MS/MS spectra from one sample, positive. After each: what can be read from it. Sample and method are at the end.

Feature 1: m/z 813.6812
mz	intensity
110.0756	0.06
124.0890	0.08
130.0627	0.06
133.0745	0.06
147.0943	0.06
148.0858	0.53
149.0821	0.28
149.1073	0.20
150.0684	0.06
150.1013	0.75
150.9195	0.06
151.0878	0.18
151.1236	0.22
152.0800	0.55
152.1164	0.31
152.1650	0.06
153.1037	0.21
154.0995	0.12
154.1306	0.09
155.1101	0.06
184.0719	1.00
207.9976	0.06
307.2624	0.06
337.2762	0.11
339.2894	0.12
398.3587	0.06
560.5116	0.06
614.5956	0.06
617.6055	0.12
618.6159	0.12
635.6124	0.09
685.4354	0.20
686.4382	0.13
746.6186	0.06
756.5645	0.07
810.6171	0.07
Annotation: Lipid: SM 42:2;O2 (C47H93N2O6P, [M+H]+). It comes off at 11.4 min.
Peak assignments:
- 746.6186: C46H85NO4P+ (loss of CH9NO2)
- 635.6124: C45H79O+
- 618.6159: C41H80NO2+
- 560.5116: C33H71NO3P+
- 398.3587: C24H48NO3+
- 307.2624: C20H35O2+
- 133.0745: C8H9N2+

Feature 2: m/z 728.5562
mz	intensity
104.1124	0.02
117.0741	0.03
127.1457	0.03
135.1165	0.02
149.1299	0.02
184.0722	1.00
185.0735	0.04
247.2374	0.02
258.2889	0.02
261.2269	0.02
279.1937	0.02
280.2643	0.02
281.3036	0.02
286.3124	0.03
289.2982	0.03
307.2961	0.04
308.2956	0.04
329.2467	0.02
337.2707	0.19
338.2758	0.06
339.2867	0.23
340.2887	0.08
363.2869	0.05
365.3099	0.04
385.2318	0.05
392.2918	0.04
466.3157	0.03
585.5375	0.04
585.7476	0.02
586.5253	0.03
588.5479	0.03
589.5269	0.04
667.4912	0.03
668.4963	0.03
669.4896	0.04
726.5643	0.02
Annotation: The ion is C41H79NO7P+. Likely class: Glycerophospholipids. It comes off at 8.5 min.
Peak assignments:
- 589.5269: C35H74O4P+
- 385.2318: C17H38O7P+
- 363.2869: C23H39O3+
- 339.2867: C21H39O3+
- 337.2707: C21H37O3+

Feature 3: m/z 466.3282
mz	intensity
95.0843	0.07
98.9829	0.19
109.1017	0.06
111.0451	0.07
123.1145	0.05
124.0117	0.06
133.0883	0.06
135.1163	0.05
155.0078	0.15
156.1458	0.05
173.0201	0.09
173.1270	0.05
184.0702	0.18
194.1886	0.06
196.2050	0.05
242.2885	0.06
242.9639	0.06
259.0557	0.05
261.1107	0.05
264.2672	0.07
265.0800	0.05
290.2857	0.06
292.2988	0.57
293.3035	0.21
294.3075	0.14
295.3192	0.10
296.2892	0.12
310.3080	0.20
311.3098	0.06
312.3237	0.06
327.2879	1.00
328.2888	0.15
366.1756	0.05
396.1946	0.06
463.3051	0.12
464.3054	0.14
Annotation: C23H49NO6P+; most likely C23H48NO6P as [M+H]+. No structure assigned. Likely class: Glycerophospholipids. It comes off at 6.8 min.
Peak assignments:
- 327.2879: C20H39O3+
- 312.3237: C20H42NO+
- 310.3080: C20H40NO+
- 292.2988: C20H38N+
- 264.2672: C18H34N+
- 196.2050: C13H26N+
- 194.1886: C13H24N+
- 173.0201: C3H10O6P+
- 135.1163: C10H15+
- 109.1017: C8H13+
- 98.9829: H4O4P+
- 95.0843: C7H11+

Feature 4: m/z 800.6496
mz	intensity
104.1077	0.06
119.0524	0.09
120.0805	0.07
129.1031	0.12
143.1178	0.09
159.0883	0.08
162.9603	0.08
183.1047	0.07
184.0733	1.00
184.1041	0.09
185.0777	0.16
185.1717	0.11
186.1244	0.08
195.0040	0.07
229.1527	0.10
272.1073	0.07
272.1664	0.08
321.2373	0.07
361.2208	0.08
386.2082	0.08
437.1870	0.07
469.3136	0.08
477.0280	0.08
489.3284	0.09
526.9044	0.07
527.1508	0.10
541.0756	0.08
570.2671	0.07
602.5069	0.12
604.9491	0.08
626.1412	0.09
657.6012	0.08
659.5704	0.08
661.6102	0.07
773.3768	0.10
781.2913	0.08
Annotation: [M+H]+ of PC O-38:2, C46H90NO7P (rule-based lipid annotation). It comes off at 5.3 min.
Peak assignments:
- 661.6102: C43H81O4+
- 659.5704: C39H80O5P+
- 195.0040: C5H8O6P+
- 120.0805: C8H10N+
- 104.1077: C5H14NO+

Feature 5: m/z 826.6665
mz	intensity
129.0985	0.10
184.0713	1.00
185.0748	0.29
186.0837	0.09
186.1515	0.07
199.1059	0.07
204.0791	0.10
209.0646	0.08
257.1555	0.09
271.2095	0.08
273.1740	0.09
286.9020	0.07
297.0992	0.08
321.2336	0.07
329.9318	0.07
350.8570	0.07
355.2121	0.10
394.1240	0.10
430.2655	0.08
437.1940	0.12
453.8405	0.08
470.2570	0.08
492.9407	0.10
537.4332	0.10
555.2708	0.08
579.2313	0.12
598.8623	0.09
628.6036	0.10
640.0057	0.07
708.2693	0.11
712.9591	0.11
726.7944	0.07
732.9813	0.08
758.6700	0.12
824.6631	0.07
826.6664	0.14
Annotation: Lipid: PC O-40:3 (C48H92NO7P, [M+H]+). It comes off at 5.4 min.

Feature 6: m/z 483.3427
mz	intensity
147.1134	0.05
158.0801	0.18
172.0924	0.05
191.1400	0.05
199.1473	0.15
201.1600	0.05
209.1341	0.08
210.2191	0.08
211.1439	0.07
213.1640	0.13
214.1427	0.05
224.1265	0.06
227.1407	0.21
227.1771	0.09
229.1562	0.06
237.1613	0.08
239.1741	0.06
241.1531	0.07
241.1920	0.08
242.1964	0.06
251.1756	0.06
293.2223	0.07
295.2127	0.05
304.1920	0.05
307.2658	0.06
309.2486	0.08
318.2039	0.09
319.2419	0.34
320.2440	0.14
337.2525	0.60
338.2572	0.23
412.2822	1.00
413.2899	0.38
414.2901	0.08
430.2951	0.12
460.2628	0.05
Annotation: [M+NH4]+ of C26H43NO6. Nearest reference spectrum glycocholic acid, C1(C(C)CCC(=O)NCC(=O)O)CCC2C3C(O)CC4CC(O)CCC4(C)C3CC(O)C12C; the fit is partial, so an isomer is as likely. Belongs to Steroids and steroid derivatives. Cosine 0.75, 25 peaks. It comes off at 5.2 min.
Peak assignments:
- 430.2951: C26H40NO4+ (loss of 2 H2O + NH3)
- 413.2899: C23H41O6+ (loss of C3H6N2)
- 412.2822: C26H38NO3+ (loss of H9NO3)
- 337.2525: C24H33O+
- 319.2419: C24H31+
- 293.2223: C17H29N2O2+
- 241.1531: C12H21N2O3+
- 239.1741: C13H23N2O2+
- 237.1613: C18H21+
- 229.1562: C16H21O+
- 227.1771: C17H23+
- 227.1407: C16H19O+
- 213.1640: C16H21+
- 211.1439: C11H19N2O2+
- 201.1600: C10H21N2O2+
- 199.1473: C15H19+
- 158.0801: C7H12NO3+

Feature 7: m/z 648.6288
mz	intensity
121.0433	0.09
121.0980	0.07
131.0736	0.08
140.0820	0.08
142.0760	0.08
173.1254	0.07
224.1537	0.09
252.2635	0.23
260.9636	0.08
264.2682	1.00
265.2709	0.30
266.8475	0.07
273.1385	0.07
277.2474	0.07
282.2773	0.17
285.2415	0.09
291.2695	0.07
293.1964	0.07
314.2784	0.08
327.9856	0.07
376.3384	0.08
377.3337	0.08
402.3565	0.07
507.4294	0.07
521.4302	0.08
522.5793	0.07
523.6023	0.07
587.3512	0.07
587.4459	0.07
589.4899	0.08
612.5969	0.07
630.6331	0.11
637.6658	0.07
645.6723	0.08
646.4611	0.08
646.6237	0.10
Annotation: ceramide; Cer 18:1;O2/24:1; C42H81NO3; [M+H]+. It comes off at 9.6 min.
Peak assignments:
- 285.2415: C17H33O3+
- 282.2773: C18H36NO+
- 264.2682: C18H34N+

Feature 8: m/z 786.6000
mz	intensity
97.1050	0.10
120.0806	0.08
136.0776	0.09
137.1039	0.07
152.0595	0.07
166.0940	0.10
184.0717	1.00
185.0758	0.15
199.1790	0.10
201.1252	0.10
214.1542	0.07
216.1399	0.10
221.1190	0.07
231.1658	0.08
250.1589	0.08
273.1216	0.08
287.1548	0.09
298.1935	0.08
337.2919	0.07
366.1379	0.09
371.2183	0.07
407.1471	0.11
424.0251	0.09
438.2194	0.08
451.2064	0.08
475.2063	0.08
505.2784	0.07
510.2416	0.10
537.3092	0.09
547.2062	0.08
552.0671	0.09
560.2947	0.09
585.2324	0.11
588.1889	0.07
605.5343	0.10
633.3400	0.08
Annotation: Level 3: PC 36:2 | C44H84NO8P | [M+H]+. It comes off at 5.1 min.
Peak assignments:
- 250.1589: C18H20N+
- 201.1252: C14H17O+
- 120.0806: C8H10N+

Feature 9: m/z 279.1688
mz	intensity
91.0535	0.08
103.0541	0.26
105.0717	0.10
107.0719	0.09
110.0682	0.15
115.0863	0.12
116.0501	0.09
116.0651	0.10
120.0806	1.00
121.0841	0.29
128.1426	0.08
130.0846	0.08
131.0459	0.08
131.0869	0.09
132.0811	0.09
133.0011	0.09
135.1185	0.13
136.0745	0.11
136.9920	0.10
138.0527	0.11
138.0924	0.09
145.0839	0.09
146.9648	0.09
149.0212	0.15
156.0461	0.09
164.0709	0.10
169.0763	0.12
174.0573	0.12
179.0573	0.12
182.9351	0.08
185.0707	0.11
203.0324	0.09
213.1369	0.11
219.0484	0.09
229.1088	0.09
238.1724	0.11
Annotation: C15H23N2O3+; most likely C15H22N2O3 as [M+H]+. No structure assigned. It comes off at 3.7 min.
Peak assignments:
- 213.1369: C14H17N2+ (loss of CH6O3)
- 179.0573: C9H9NO3+•
- 164.0709: C9H10NO2+
- 136.0745: C8H10NO+
- 132.0811: C9H10N+
- 128.1426: C8H18N+
- 120.0806: C8H10N+
- 116.0501: C8H6N+
- 115.0863: C5H11N2O+
- 103.0541: C8H7+
- 91.0535: C7H7+

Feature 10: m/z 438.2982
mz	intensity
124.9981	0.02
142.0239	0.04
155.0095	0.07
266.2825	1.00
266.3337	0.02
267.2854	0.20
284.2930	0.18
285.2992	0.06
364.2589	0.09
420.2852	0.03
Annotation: C21H44NO6P, [M+H]+: LPE O-16:1 or an isomer (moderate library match). Belongs to ether lysophosphatidylethanolamine. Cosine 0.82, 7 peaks. It comes off at 6.7 min.
Peak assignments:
- 420.2852: C21H43NO5P+ (loss of H2O)
- 364.2589: C18H39NO4P+ (loss of C3H6O2)
- 284.2930: C18H38NO+
- 266.2825: C18H36N+
- 155.0095: C3H8O5P+

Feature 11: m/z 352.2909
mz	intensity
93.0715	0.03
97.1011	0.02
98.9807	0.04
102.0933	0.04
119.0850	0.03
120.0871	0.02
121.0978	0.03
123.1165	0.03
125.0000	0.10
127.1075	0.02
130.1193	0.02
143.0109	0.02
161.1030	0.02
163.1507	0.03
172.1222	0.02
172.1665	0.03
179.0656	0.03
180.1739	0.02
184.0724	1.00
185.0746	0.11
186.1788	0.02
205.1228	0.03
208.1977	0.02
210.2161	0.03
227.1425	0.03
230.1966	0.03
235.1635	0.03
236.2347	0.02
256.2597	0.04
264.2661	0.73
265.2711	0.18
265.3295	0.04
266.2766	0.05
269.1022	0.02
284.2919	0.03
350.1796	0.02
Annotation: No confident match or formula. It comes off at 9.4 min.

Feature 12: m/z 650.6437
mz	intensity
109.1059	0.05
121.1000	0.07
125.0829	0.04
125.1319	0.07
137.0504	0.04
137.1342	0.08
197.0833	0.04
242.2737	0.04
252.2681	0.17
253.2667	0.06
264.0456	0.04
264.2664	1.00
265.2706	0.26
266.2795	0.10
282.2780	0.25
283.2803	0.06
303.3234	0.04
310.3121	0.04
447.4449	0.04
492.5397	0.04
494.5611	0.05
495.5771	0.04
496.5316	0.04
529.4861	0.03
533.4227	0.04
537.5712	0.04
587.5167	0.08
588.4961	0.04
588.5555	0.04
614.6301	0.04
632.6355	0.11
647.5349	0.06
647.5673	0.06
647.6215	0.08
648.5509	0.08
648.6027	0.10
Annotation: Lipid: Cer 18:1;O2/24:0 (C42H83NO3, [M+H]+). It comes off at 12.0 min.
Peak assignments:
- 632.6355: C42H82NO2+ (loss of H2O)
- 494.5611: C34H72N+
- 282.2780: C18H36NO+
- 264.2664: C18H34N+
- 252.2681: C17H34N+
- 125.1319: C9H17+
- 121.1000: C9H13+

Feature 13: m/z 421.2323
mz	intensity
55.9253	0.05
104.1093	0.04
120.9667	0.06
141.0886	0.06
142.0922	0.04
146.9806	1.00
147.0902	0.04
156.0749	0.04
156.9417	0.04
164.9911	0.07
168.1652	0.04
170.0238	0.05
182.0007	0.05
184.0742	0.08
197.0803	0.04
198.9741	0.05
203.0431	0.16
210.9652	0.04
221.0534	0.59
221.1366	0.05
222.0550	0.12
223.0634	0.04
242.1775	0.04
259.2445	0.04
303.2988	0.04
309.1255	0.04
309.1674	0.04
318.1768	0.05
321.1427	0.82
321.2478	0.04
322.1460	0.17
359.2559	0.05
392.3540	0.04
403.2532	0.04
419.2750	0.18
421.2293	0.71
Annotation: [M+Na]+ of C18H39O7P. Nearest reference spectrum Tri(butoxyethyl)phosphate, CCCCOCCOP(=O)(OCCOCCCC)OCCOCCCC; the fit is partial, so an isomer is as likely. Compound class: Organic acids and derivatives > Organic phosphoric acids and derivatives. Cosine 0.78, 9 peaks. It comes off at 6.8 min.
Peak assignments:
- 421.2293: C18H39NaO7P+ (precursor)
- 321.1427: C12H27NaO6P+
- 221.0534: C6H15NaO5P+
- 203.0431: C6H13NaO4P+
- 146.9806: C2H5NaO4P+
- 141.0886: C6H14NaO2+

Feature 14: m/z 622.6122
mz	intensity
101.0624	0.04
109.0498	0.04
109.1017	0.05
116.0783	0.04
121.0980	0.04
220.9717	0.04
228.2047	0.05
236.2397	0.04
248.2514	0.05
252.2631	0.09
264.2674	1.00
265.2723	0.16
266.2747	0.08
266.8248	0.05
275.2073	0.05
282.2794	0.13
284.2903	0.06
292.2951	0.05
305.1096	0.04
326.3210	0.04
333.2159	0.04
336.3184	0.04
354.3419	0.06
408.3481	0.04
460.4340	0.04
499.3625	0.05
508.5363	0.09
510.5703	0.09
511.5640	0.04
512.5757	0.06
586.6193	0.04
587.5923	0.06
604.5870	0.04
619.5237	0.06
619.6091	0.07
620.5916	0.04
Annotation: Cer 18:1;O2/22:0, C40H79NO3, [M+H]+; ceramide by its class-specific fragments. It comes off at 10.2 min.
Peak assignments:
- 282.2794: C18H36NO+
- 264.2674: C18H34N+
- 109.1017: C8H13+

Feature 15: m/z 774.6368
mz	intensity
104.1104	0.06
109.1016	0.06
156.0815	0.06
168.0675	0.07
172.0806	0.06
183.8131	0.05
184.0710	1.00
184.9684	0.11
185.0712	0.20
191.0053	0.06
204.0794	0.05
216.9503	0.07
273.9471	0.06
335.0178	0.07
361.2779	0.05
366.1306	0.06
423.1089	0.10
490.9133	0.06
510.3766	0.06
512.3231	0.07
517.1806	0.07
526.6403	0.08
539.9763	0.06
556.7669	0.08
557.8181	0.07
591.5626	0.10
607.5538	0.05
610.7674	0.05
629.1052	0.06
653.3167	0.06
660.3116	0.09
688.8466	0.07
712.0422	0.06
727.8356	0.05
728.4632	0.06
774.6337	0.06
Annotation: ether phosphatidylcholine; PC O-36:1; C44H88NO7P; [M+H]+. It comes off at 13.5 min.
Peak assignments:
- 774.6337: C44H89NO7P+ (precursor)
- 109.1016: C8H13+

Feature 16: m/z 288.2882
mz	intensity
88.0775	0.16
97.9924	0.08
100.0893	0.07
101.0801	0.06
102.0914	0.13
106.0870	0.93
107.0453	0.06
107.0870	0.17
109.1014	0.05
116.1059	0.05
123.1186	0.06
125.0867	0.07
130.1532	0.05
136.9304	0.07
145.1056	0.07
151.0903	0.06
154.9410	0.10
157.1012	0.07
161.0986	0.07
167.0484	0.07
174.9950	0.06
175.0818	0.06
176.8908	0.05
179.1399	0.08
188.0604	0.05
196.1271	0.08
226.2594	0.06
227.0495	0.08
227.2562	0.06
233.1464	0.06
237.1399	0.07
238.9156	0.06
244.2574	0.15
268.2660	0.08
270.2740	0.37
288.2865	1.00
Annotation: The ion is C17H38NO2+. It comes off at 5.7 min.
Peak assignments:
- 288.2865: C17H38NO2+ (precursor)
- 116.1059: C6H14NO+
- 109.1014: C8H13+
- 106.0870: C4H12NO2+
- 102.0914: C5H12NO+
Ranked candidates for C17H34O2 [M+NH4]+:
- 0.30 Methyl hexadecanoate, CCCCCCCCCCCCCCCC(=O)OC
- 0.15 FA 17:0, CCCCCCCCCCCCCCCCC(=O)O
- 0.55 not listed

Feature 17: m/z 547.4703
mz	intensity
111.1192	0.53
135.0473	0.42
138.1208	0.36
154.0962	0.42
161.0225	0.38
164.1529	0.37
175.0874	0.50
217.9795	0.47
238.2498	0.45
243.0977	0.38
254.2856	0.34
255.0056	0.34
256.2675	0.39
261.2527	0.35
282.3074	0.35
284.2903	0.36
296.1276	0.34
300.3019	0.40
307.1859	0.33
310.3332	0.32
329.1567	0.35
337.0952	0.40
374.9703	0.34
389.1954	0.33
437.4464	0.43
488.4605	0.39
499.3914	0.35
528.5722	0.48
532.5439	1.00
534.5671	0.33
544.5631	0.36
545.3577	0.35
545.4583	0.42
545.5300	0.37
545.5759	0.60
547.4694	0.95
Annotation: Unknown. It comes off at 12.8 min.

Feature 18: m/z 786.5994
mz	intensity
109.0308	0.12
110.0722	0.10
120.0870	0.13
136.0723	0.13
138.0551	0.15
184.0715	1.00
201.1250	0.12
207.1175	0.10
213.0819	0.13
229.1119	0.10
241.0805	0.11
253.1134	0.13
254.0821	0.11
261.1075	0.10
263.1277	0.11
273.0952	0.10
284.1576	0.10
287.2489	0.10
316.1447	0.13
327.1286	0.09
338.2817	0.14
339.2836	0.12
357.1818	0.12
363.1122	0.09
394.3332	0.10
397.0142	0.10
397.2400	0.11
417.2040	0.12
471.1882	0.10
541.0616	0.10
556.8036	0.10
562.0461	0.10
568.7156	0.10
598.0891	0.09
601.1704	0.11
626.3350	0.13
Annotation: Fragments are those of a phosphatidylcholine. Mass fits PC 36:2, C44H84NO8P, as [M+H]+. It comes off at 5.0 min.
Peak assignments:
- 263.1277: C15H19O4+
- 261.1075: C8H22O7P+
- 207.1175: C16H15+
- 138.0551: C7H8NO2+

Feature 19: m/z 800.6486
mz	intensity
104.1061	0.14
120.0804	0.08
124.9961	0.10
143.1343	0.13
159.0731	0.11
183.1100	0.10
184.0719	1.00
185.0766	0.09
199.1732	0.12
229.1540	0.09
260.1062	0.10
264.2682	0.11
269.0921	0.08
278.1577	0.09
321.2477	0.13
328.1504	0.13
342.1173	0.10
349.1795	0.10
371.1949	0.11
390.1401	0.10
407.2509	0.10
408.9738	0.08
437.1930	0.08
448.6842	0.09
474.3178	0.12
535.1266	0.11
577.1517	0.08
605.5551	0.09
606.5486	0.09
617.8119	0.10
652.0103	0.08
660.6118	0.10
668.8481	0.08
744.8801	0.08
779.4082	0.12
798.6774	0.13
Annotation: ether phosphatidylcholine; PC O-38:2; C46H90NO7P; [M+H]+. It comes off at 5.3 min.
Peak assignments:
- 371.1949: C19H32O5P+
- 328.1504: C12H27NO7P+
- 269.0921: C13H18O4P+
- 264.2682: C18H34N+
- 120.0804: C8H10N+
- 104.1061: C5H14NO+

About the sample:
Species: Homo sapiens
Instrument: maXis
Sample metadata: material: cystic fibrosis sputum; treatment: culture in medium at set pH; clinical group: cystic fibrosis; dose: pH 8
Study: WinCF pH Experiment Dec 2015
MassIVE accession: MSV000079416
